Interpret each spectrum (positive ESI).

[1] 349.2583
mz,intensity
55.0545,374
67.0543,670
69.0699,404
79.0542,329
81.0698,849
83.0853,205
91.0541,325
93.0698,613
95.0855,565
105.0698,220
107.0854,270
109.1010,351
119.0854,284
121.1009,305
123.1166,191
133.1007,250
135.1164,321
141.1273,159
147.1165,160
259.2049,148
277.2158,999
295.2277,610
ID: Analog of FA 18:1;O2; mass difference +34.0055, +H2O2. That gives C18H36O6 ([M+H]+). The formula is firmer than the structure. Observed at 312 s.
Peaks: 55.0545 = C4H7+ | 67.0543 = C5H7+ | 69.0699 = C5H9+ | 79.0542 = C6H7+ | 81.0698 = C6H9+ | 83.0853 = C6H11+ | 91.0541 = C7H7+ | 93.0698 = C7H9+ | 95.0855 = C7H11+ | 105.0698 = C8H9+ | 107.0854 = C8H11+ | 109.1010 = C8H13+ | 119.0854 = C9H11+ | 121.1009 = C9H13+ | 123.1166 = C9H15+ | 135.1164 = C10H15+ | 147.1165 = C11H15+ | 295.2277 = C18H31O3+

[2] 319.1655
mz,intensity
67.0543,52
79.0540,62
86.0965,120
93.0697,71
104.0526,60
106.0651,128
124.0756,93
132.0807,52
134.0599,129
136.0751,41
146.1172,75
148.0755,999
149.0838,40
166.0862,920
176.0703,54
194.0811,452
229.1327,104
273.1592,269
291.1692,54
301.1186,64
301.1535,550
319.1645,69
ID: Likely formula C17H22N2O4 ([M+H]+, ion C17H23N2O4+). (p = 0.90). Observed at 312 s.
Peaks: 67.0543 = C5H7+ | 79.0540 = C6H7+ | 86.0965 = C5H12N+ | 93.0697 = C7H9+ | 106.0651 = C7H8N+ | 124.0756 = C7H10NO+ | 132.0807 = C9H10N+ | 134.0599 = C8H8NO+ | 136.0751 = C8H10NO+ | 146.1172 = C7H16NO2+ | 148.0755 = C9H10NO+ | 166.0862 = C9H12NO2+ | 176.0703 = C10H10NO2+ | 194.0811 = C10H12NO3+ | 229.1327 = C14H17N2O+ | 273.1592 = C16H21N2O2+ | 291.1692 = C16H23N2O3+ | 301.1535 = C17H21N2O3+ | 319.1645 = C17H23N2O4+ (precursor)

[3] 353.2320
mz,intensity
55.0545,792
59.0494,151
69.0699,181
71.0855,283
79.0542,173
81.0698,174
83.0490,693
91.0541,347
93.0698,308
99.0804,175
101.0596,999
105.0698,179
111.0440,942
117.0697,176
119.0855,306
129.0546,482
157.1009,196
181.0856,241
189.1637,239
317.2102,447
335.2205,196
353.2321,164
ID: Composition C20H33O5+; not identified further. (p = 1.00). Observed at 310 s.
Peaks: 55.0545 = C4H7+ | 59.0494 = C3H7O+ | 69.0699 = C5H9+ | 71.0855 = C5H11+ | 79.0542 = C6H7+ | 81.0698 = C6H9+ | 83.0490 = C5H7O+ | 91.0541 = C7H7+ | 93.0698 = C7H9+ | 99.0804 = C6H11O+ | 101.0596 = C5H9O2+ | 105.0698 = C8H9+ | 111.0440 = C6H7O2+ | 117.0697 = C9H9+ | 119.0855 = C9H11+ | 129.0546 = C6H9O3+ | 157.1009 = C12H13+ | 181.0856 = C10H13O3+ | 189.1637 = C14H21+ | 317.2102 = C20H29O3+ | 335.2205 = C20H31O4+ | 353.2321 = C20H33O5+ (precursor)

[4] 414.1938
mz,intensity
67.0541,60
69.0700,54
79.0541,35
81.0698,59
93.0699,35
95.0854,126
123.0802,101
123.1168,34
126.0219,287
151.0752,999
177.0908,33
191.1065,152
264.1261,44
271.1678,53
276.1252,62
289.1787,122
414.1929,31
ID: Likely formula C20H31NO6S ([M+H]+, ion C20H32NO6S+). Class: Benzopyrans. (p = 0.95). Observed at 316 s.
Chance of each structure for C20H31NO6S [M+H]+: Cc1c(O)cc2c(c1C)OC(C)(CCCC(C)C(=O)NCCS(=O)(=O)O)CC2 (in silico), p=0.21 | not listed, p=0.79
Peaks: 67.0541 = C5H7+ | 69.0700 = C5H9+ | 81.0698 = C6H9+ | 95.0854 = C7H11+ | 123.0802 = C8H11O+ | 126.0219 = C2H8NO3S+ | 151.0752 = C9H11O2+ | 191.1065 = C12H15O2+ | 264.1261 = C11H22NO4S+ | 271.1678 = C18H23O2+ | 276.1252 = C12H22NO4S+ | 289.1787 = C18H25O3+ | 414.1929 = C20H32NO6S+ (precursor)

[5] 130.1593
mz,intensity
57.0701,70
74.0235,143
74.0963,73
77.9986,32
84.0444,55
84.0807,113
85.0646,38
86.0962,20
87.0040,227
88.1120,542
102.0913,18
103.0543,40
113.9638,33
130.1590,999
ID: Composition C8H20N+; not identified further. Class: Organonitrogen compounds. (p = 1.00). Observed at 305 s.
Peaks: 57.0701 = C4H9+ | 74.0963 = C4H12N+ | 88.1120 = C5H14N+ | 130.1590 = C8H20N+ (precursor)

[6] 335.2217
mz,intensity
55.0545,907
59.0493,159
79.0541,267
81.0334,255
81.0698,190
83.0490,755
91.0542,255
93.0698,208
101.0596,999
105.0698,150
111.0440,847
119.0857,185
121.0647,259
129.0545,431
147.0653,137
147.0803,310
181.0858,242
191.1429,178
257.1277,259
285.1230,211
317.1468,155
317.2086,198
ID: Composition C20H31O4+; not identified further. (p = 1.00). Observed at 304 s.
Peaks: 55.0545 = C4H7+ | 59.0493 = C3H7O+ | 79.0541 = C6H7+ | 81.0334 = C5H5O+ | 81.0698 = C6H9+ | 83.0490 = C5H7O+ | 91.0542 = C7H7+ | 93.0698 = C7H9+ | 101.0596 = C5H9O2+ | 105.0698 = C8H9+ | 111.0440 = C6H7O2+ | 119.0857 = C9H11+ | 121.0647 = C8H9O+ | 129.0545 = C6H9O3+ | 147.0653 = C6H11O4+ | 147.0803 = C10H11O+ | 181.0858 = C10H13O3+ | 191.1429 = C13H19O+

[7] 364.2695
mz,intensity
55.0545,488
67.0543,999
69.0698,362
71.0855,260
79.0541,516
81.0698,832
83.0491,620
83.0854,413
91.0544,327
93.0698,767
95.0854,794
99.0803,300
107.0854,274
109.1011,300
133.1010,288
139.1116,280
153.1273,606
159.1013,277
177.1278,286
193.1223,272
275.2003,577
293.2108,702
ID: Likely formula C18H34O6 ([M+NH4]+, ion C18H38NO6+). (p = 0.99). Observed at 303 s.
Peaks: 55.0545 = C4H7+ | 67.0543 = C5H7+ | 69.0698 = C5H9+ | 71.0855 = C5H11+ | 79.0541 = C6H7+ | 81.0698 = C6H9+ | 83.0491 = C5H7O+ | 83.0854 = C6H11+ | 91.0544 = C7H7+ | 93.0698 = C7H9+ | 95.0854 = C7H11+ | 99.0803 = C6H11O+ | 107.0854 = C8H11+ | 109.1011 = C8H13+ | 133.1010 = C10H13+ | 139.1116 = C9H15O+ | 153.1273 = C10H17O+ | 159.1013 = C8H15O3+ | 177.1278 = C12H17O+ | 193.1223 = C12H17O2+ | 275.2003 = C18H27O2+ | 293.2108 = C18H29O3+

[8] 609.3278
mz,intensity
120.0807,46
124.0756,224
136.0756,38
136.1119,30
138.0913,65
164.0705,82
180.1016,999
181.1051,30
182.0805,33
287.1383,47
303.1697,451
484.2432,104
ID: Likely formula C33H44N4O7 ([M+H]+, ion C33H45N4O7+). Class: Tetrapyrroles and derivatives. (p = 0.95). Observed at 317 s.
Chance of each structure for C33H44N4O7 [M+H]+: CCC1=C(C)C(Cc2[nH]c(Cc3[nH]c(CC4NC(=O)C(C)=C4CCO)c(C)c3CCC(=O)O)c(CCC(=O)O)c2C)NC1=O, p=0.30 | CC=C1C(=O)NC(Cc2[nH]c(Cc3[nH]c(=CC4NC(=O)C(C)C4CC)c(=CO)c3CCC(=O)O)c(CCC(=O)O)c2C)C1C, p=0.05 | not listed, p=0.65
Peaks: 120.0807 = C8H10N+ | 124.0756 = C7H10NO+ | 138.0913 = C8H12NO+ | 164.0705 = C9H10NO2+ | 180.1016 = C10H14NO2+ | 287.1383 = C16H19N2O3+ | 303.1697 = C17H23N2O3+ | 484.2432 = C26H34N3O6+

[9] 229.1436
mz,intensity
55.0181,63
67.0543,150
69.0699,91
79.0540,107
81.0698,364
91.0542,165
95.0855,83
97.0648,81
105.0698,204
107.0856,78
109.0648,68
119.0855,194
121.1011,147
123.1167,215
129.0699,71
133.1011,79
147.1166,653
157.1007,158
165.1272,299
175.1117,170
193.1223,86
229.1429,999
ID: [M+H]+ of FA 12:2;O2, C12H20O4; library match, given at the level the spectrum supports. The places of the oxygens and of any double bond are not determined. Class: fatty acid. Observed at 313 s.
Peaks: 55.0181 = C3H3O+ | 67.0543 = C5H7+ | 69.0699 = C5H9+ | 79.0540 = C6H7+ | 81.0698 = C6H9+ | 91.0542 = C7H7+ | 95.0855 = C7H11+ | 97.0648 = C6H9O+ | 105.0698 = C8H9+ | 107.0856 = C8H11+ | 109.0648 = C7H9O+ | 119.0855 = C9H11+ | 121.1011 = C9H13+ | 123.1167 = C9H15+ | 129.0699 = C10H9+ | 133.1011 = C10H13+ | 147.1166 = C11H15+ | 157.1007 = C12H13+ | 165.1272 = C11H17O+ | 175.1117 = C12H15O+ | 193.1223 = C12H17O2+ | 229.1429 = C12H21O4+ (precursor)

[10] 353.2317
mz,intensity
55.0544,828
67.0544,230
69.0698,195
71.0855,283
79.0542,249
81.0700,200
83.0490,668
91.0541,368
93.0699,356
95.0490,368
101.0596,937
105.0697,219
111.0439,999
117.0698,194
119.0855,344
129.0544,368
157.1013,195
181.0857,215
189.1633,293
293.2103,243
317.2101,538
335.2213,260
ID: Composition C20H33O5+; not identified further. (p = 1.00). Observed at 314 s.
Peaks: 55.0544 = C4H7+ | 67.0544 = C5H7+ | 69.0698 = C5H9+ | 71.0855 = C5H11+ | 79.0542 = C6H7+ | 81.0700 = C6H9+ | 83.0490 = C5H7O+ | 91.0541 = C7H7+ | 93.0699 = C7H9+ | 95.0490 = C6H7O+ | 101.0596 = C5H9O2+ | 105.0697 = C8H9+ | 111.0439 = C6H7O2+ | 117.0698 = C9H9+ | 119.0855 = C9H11+ | 129.0544 = C6H9O3+ | 157.1013 = C12H13+ | 181.0857 = C10H13O3+ | 189.1633 = C14H21+ | 293.2103 = C18H29O3+ | 317.2101 = C20H29O3+ | 335.2213 = C20H31O4+

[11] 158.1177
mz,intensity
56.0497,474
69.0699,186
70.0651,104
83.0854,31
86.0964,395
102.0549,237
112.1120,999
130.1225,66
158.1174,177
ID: Likely formula C8H15NO2 ([M+H]+, ion C8H16NO2+). (p = 0.86). Observed at 311 s.
Chance of each structure for C8H15NO2 [M+H]+: 2-(ethenylamino)-4-methylpentanoic acid, C=CNC(CC(C)C)C(=O)O, p=0.13 | 2-methyl-4-(2-methylpropyl)-1,3-oxazolidin-5-one, CC(C)CC1NC(C)OC1=O, p=0.04 | not listed, p=0.83
Peaks: 56.0497 = C3H6N+ | 69.0699 = C5H9+ | 70.0651 = C4H8N+ | 86.0964 = C5H12N+ | 102.0549 = C4H8NO2+ | 112.1120 = C7H14N+ | 130.1225 = C7H16NO+ | 158.1174 = C8H16NO2+ (precursor)

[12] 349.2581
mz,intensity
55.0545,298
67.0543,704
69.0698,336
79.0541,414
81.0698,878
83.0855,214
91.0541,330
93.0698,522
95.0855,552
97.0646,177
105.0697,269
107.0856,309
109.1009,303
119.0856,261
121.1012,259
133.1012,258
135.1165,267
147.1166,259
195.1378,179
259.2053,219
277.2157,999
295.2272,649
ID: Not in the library, but it fragments like FA 18:1;O2 offset by +34.0055 = +H2O2. Likely C18H36O6, observed as [M+H]+. The scaffold is a hypothesis. Observed at 308 s.
Peaks: 55.0545 = C4H7+ | 67.0543 = C5H7+ | 69.0698 = C5H9+ | 79.0541 = C6H7+ | 81.0698 = C6H9+ | 83.0855 = C6H11+ | 91.0541 = C7H7+ | 93.0698 = C7H9+ | 95.0855 = C7H11+ | 97.0646 = C6H9O+ | 105.0697 = C8H9+ | 107.0856 = C8H11+ | 109.1009 = C8H13+ | 119.0856 = C9H11+ | 121.1012 = C9H13+ | 135.1165 = C10H15+ | 147.1166 = C11H15+ | 295.2272 = C18H31O3+

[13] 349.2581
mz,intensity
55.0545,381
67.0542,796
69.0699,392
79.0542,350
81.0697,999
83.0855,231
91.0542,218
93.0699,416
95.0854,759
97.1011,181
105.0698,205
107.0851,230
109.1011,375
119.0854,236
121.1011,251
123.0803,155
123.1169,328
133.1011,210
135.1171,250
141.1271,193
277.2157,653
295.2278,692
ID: Likely formula C18H36O6 ([M+H]+, ion C18H37O6+). Class: Fatty Acyls. (p = 0.98). Observed at 316 s.
Chance of each structure for C18H36O6 [M+H]+: 9,10,12,13-Tetrahydroxyoctadecanoic acid, CCCCCC(O)C(O)CC(O)C(O)CCCCCCCC(=O)O, p=0.19 | O=C(O)CCCCCCCC(O)CCC(O)C(O)CCCCCO (in silico), p=0.05 | not listed, p=0.76
Peaks: 55.0545 = C4H7+ | 67.0542 = C5H7+ | 69.0699 = C5H9+ | 79.0542 = C6H7+ | 81.0697 = C6H9+ | 83.0855 = C6H11+ | 91.0542 = C7H7+ | 93.0699 = C7H9+ | 95.0854 = C7H11+ | 97.1011 = C7H13+ | 105.0698 = C8H9+ | 107.0851 = C8H11+ | 109.1011 = C8H13+ | 119.0854 = C9H11+ | 121.1011 = C9H13+ | 123.0803 = C8H11O+ | 123.1169 = C9H15+ | 133.1011 = C10H13+ | 135.1171 = C10H15+ | 141.1271 = C9H17O+ | 277.2157 = C18H29O2+

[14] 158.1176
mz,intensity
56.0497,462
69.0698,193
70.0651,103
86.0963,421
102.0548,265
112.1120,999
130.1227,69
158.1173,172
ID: Likely formula C8H15NO2 ([M+H]+, ion C8H16NO2+). (p = 0.87). Observed at 307 s.
Chance of each structure for C8H15NO2 [M+H]+: 2-(ethenylamino)-4-methylpentanoic acid, C=CNC(CC(C)C)C(=O)O, p=0.13 | 2-methyl-4-(2-methylpropyl)-1,3-oxazolidin-5-one, CC(C)CC1NC(C)OC1=O, p=0.04 | not listed, p=0.83
Peaks: 56.0497 = C3H6N+ | 69.0698 = C5H9+ | 70.0651 = C4H8N+ | 86.0963 = C5H12N+ | 102.0548 = C4H8NO2+ | 112.1120 = C7H14N+ | 130.1227 = C7H16NO+ | 158.1173 = C8H16NO2+ (precursor)

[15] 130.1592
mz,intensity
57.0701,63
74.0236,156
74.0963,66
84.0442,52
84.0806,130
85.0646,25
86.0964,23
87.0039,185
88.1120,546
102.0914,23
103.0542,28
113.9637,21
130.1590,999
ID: Composition C8H20N+; not identified further. Class: Organonitrogen compounds. (p = 1.00). Observed at 312 s.
Peaks: 57.0701 = C4H9+ | 74.0963 = C4H12N+ | 86.0964 = C5H12N+ | 88.1120 = C5H14N+ | 130.1590 = C8H20N+ (precursor)

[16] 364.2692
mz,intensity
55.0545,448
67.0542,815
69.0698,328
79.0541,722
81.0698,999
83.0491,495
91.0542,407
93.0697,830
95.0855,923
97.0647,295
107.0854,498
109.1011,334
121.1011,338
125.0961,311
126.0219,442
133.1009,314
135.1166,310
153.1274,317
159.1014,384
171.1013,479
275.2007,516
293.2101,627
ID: Likely formula C18H34O6 ([M+NH4]+, ion C18H38NO6+). (p = 0.97). Observed at 307 s.
Peaks: 55.0545 = C4H7+ | 67.0542 = C5H7+ | 69.0698 = C5H9+ | 79.0541 = C6H7+ | 81.0698 = C6H9+ | 83.0491 = C5H7O+ | 91.0542 = C7H7+ | 93.0697 = C7H9+ | 95.0855 = C7H11+ | 97.0647 = C6H9O+ | 107.0854 = C8H11+ | 109.1011 = C8H13+ | 121.1011 = C9H13+ | 125.0961 = C8H13O+ | 133.1009 = C10H13+ | 135.1166 = C10H15+ | 153.1274 = C10H17O+ | 159.1014 = C8H15O3+ | 171.1013 = C9H15O3+ | 275.2007 = C18H27O2+ | 293.2101 = C18H29O3+

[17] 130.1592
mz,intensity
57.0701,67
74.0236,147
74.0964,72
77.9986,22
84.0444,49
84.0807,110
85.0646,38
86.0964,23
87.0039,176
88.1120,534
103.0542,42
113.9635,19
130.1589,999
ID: Composition C8H20N+; not identified further. Class: Organonitrogen compounds. (p = 1.00). Observed at 309 s.
Peaks: 57.0701 = C4H9+ | 74.0964 = C4H12N+ | 86.0964 = C5H12N+ | 88.1120 = C5H14N+ | 130.1589 = C8H20N+ (precursor)

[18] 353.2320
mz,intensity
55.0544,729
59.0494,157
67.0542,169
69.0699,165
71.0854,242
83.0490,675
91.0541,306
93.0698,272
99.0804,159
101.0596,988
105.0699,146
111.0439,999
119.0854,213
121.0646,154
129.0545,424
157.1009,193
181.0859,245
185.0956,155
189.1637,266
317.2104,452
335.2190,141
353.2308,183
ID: Composition C20H33O5+; not identified further. (p = 1.00). Observed at 307 s.
Peaks: 55.0544 = C4H7+ | 59.0494 = C3H7O+ | 67.0542 = C5H7+ | 69.0699 = C5H9+ | 71.0854 = C5H11+ | 83.0490 = C5H7O+ | 91.0541 = C7H7+ | 93.0698 = C7H9+ | 99.0804 = C6H11O+ | 101.0596 = C5H9O2+ | 105.0699 = C8H9+ | 111.0439 = C6H7O2+ | 119.0854 = C9H11+ | 121.0646 = C8H9O+ | 129.0545 = C6H9O3+ | 157.1009 = C12H13+ | 181.0859 = C10H13O3+ | 185.0956 = C13H13O+ | 189.1637 = C14H21+ | 317.2104 = C20H29O3+ | 353.2308 = C20H33O5+ (precursor)

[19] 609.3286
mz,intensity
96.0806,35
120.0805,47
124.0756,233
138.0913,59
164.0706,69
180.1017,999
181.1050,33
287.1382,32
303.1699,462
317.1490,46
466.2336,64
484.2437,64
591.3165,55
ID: Likely formula C33H44N4O7 ([M+H]+, ion C33H45N4O7+). Class: Tetrapyrroles and derivatives. (p = 0.94). Observed at 313 s.
Chance of each structure for C33H44N4O7 [M+H]+: CCC1=C(C)C(Cc2[nH]c(Cc3[nH]c(CC4NC(=O)C(C)=C4CCO)c(C)c3CCC(=O)O)c(CCC(=O)O)c2C)NC1=O, p=0.30 | CC=C1C(=O)NC(Cc2[nH]c(Cc3[nH]c(=CC4NC(=O)C(C)C4CC)c(=CO)c3CCC(=O)O)c(CCC(=O)O)c2C)C1C, p=0.05 | not listed, p=0.65
Peaks: 120.0805 = C8H10N+ | 124.0756 = C7H10NO+ | 138.0913 = C8H12NO+ | 164.0706 = C9H10NO2+ | 180.1017 = C10H14NO2+ | 303.1699 = C17H23N2O3+ | 317.1490 = C17H21N2O4+ | 466.2336 = C26H32N3O5+ | 484.2437 = C26H34N3O6+ | 591.3165 = C33H43N4O6+

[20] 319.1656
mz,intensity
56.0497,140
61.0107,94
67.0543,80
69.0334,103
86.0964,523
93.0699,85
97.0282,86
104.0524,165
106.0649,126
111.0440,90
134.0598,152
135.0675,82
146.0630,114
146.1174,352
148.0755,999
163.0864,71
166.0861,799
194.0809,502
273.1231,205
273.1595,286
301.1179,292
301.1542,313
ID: Likely formula C17H22N2O4 ([M+H]+, ion C17H23N2O4+). (p = 0.72). Observed at 308 s.
Chance of each structure for C17H22N2O4 [M+H]+: CCc1c(Cc2[nH]c(C(=O)O)c(C)c2CC)[nH]c(C(=O)O)c1C, p=0.21 | not listed, p=0.79
Peaks: 56.0497 = C3H6N+ | 67.0543 = C5H7+ | 69.0334 = C4H5O+ | 86.0964 = C5H12N+ | 93.0699 = C7H9+ | 97.0282 = C5H5O2+ | 106.0649 = C7H8N+ | 111.0440 = C6H7O2+ | 134.0598 = C8H8NO+ | 146.1174 = C7H16NO2+ | 148.0755 = C9H10NO+ | 163.0864 = C9H11N2O+ | 166.0861 = C9H12NO2+ | 194.0809 = C10H12NO3+ | 273.1231 = C15H17N2O3+ | 273.1595 = C16H21N2O2+ | 301.1542 = C17H21N2O3+

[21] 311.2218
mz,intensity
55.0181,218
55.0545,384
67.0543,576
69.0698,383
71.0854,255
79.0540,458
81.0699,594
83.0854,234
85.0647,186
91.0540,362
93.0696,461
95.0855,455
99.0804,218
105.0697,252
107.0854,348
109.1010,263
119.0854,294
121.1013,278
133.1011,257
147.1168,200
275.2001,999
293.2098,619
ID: Composition C18H31O4+; not identified further. (p = 1.00). Observed at 308 s.
Peaks: 55.0181 = C3H3O+ | 55.0545 = C4H7+ | 67.0543 = C5H7+ | 69.0698 = C5H9+ | 71.0854 = C5H11+ | 79.0540 = C6H7+ | 81.0699 = C6H9+ | 83.0854 = C6H11+ | 85.0647 = C5H9O+ | 91.0540 = C7H7+ | 93.0696 = C7H9+ | 95.0855 = C7H11+ | 99.0804 = C6H11O+ | 105.0697 = C8H9+ | 107.0854 = C8H11+ | 109.1010 = C8H13+ | 119.0854 = C9H11+ | 121.1013 = C9H13+ | 133.1011 = C10H13+ | 147.1168 = C11H15+ | 275.2001 = C18H27O2+ | 293.2098 = C18H29O3+

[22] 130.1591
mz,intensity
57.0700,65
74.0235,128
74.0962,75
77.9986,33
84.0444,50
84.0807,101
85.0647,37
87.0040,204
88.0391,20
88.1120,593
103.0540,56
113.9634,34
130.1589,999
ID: Composition C8H20N+; not identified further. Class: Organonitrogen compounds. (p = 1.00). Observed at 317 s.
Peaks: 57.0700 = C4H9+ | 74.0962 = C4H12N+ | 88.1120 = C5H14N+ | 130.1589 = C8H20N+ (precursor)

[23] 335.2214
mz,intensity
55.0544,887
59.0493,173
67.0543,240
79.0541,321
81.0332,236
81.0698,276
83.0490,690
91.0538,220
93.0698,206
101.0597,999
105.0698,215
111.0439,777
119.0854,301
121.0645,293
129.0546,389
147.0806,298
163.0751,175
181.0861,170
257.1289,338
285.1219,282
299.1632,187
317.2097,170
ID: Composition C20H31O4+; not identified further. (p = 1.00). Observed at 307 s.
Peaks: 55.0544 = C4H7+ | 59.0493 = C3H7O+ | 67.0543 = C5H7+ | 79.0541 = C6H7+ | 81.0332 = C5H5O+ | 81.0698 = C6H9+ | 83.0490 = C5H7O+ | 91.0538 = C7H7+ | 93.0698 = C7H9+ | 101.0597 = C5H9O2+ | 105.0698 = C8H9+ | 111.0439 = C6H7O2+ | 119.0854 = C9H11+ | 121.0645 = C8H9O+ | 129.0546 = C6H9O3+ | 147.0806 = C10H11O+ | 163.0751 = C10H11O2+ | 181.0861 = C10H13O3+ | 317.2097 = C20H29O3+

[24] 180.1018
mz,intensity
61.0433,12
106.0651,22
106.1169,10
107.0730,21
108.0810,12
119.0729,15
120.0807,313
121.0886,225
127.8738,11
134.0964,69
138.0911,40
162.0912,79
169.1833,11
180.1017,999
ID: Composition C10H14NO2+; not identified further. Class: Pyridines and derivatives. Possibly formed in the source. (p = 1.00). Observed at 309 s.
Peaks: 106.0651 = C7H8N+ | 120.0807 = C8H10N+ | 121.0886 = C8H11N+• | 134.0964 = C9H12N+ | 138.0911 = C8H12NO+ | 162.0912 = C10H12NO+ | 180.1017 = C10H14NO2+ (precursor)

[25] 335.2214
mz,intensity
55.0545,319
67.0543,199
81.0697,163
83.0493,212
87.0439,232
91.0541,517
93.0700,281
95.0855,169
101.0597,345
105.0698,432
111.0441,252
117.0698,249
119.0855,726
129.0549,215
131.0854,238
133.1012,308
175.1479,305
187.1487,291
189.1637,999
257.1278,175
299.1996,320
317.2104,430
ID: Composition C20H31O4+; not identified further. (p = 1.00). Observed at 313 s.
Peaks: 55.0545 = C4H7+ | 67.0543 = C5H7+ | 81.0697 = C6H9+ | 83.0493 = C5H7O+ | 87.0439 = C4H7O2+ | 91.0541 = C7H7+ | 93.0700 = C7H9+ | 95.0855 = C7H11+ | 101.0597 = C5H9O2+ | 105.0698 = C8H9+ | 111.0441 = C6H7O2+ | 117.0698 = C9H9+ | 119.0855 = C9H11+ | 129.0549 = C6H9O3+ | 131.0854 = C10H11+ | 133.1012 = C10H13+ | 175.1479 = C13H19+ | 187.1487 = C14H19+ | 189.1637 = C14H21+ | 299.1996 = C20H27O2+ | 317.2104 = C20H29O3+

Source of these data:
Organism: Mus musculus
Acquired on: Q Exactive
Dataset: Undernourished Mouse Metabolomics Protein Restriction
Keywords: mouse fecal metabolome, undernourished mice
